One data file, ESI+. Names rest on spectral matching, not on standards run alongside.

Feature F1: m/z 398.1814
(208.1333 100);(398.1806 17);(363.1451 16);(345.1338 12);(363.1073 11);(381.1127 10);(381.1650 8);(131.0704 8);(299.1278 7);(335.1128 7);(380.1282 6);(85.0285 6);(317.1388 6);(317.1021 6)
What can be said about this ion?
The ion is C19H28NO8+. (p = 0.99). tR 3.9 min.
Peak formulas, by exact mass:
m/z 85.0285 C4H5O2+
m/z 131.0704 C6H11O3+
m/z 208.1333 C12H18NO2+ loss of C7H10O6
m/z 299.1278 C18H19O4+ loss of CH9NO4
m/z 317.1021 C17H17O6+ loss of C2H11NO2
m/z 317.1388 C18H21O5+ loss of CH7NO3
m/z 335.1128 C17H19O7+ loss of C2H9NO
m/z 345.1338 C19H21O6+ loss of 2 H2O + NH3
m/z 363.1451 C19H23O7+ loss of H2O + NH3
m/z 398.1806 precursor

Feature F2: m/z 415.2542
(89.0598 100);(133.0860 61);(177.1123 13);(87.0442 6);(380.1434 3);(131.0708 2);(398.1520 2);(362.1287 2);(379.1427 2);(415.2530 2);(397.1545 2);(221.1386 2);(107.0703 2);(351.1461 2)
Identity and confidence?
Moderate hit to Nonaethylene glycol, C(COCCOCCOCCOCCOCCOCCOCCO)OCCO; C18H38O10 as [M+H]+. The formula is firmer than the structure. Compound class: Organic oxygen compounds / Organooxygen compounds. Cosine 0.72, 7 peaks. tR 3.9 min.
Peak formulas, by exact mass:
m/z 87.0442 C4H7O2+
m/z 89.0598 C4H9O2+
m/z 107.0703 C4H11O3+
m/z 131.0708 C6H11O3+
m/z 133.0860 C6H13O3+
m/z 177.1123 C8H17O4+
m/z 221.1386 C10H21O5+ loss of C8H18O5
m/z 415.2530 precursor

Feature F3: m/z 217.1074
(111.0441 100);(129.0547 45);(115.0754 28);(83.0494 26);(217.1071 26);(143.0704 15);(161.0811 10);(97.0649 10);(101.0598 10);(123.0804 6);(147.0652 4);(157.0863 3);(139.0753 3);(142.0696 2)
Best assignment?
The ion is C10H17O5+. (p = 0.94). tR 3.9 min.
Peak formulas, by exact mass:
m/z 83.0494 C5H7O+ loss of C5H10O4
m/z 97.0649 C6H9O+ loss of C4H8O4
m/z 101.0598 C5H9O2+ loss of C5H8O3
m/z 111.0441 C6H7O2+ loss of C4H10O3
m/z 115.0754 C6H11O2+ loss of C4H6O3
m/z 123.0804 C8H11O+ loss of C2H6O4
m/z 129.0547 C6H9O3+ loss of C4H8O2
m/z 143.0704 C7H11O3+ loss of C3H6O2
m/z 147.0652 C6H11O4+ loss of C4H6O
m/z 161.0811 C7H13O4+ loss of C3H4O
m/z 217.1071 precursor

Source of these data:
Source given for the study: environmental samples
Mass spectrometer: Q Exactive
Preparation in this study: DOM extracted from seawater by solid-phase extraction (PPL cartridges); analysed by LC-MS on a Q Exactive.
Extract: solid-phase extraction (PPL)
Method: Q Exactive LC-MS
Setting: coral reef
Material: coral reef seawater dissolved organic matter
Dataset: DOM - Curacao Coral Reef
Tags: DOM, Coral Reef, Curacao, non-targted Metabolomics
